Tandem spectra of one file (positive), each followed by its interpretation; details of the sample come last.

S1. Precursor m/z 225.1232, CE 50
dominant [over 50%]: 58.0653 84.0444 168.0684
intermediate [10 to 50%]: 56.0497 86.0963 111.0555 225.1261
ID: Ion formula C11H17N2O3+; adduct and structure open. Confidence 0.99. Eluted at 17.2 min.
Peak assignments: 56.0497 C3H6N+; 58.0653 C3H8N+; 84.0444 C4H6NO+; 86.0963 C5H12N+; 111.0555 C5H7N2O+

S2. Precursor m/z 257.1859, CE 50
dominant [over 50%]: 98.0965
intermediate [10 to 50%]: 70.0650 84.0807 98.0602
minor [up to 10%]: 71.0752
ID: Ion formula C13H25N2O3+; adduct and structure open. Confidence 0.97. Eluted at 17.2 min.
Peak assignments: 70.0650 C4H8N+; 84.0807 C5H10N+; 98.0602 C5H8NO+; 98.0965 C6H12N+

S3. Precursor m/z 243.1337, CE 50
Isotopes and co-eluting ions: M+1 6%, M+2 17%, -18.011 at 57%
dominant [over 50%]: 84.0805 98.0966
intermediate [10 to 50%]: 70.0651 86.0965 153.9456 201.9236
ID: Ion formula C11H19N2O4+; adduct and structure open. Confidence 0.98. Eluted at 17.2 min.
Peak assignments: 70.0651 C4H8N+; 84.0805 C5H10N+; 86.0965 C5H12N+; 98.0966 C6H12N+

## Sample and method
Organism: Escherichia coli
Mass spectrometer: Thermo Orbitrap Exploris 240
Material: culture supernatant
Dose: 4x MIC
Strain: clinical isolate
Time: 4 h
Title: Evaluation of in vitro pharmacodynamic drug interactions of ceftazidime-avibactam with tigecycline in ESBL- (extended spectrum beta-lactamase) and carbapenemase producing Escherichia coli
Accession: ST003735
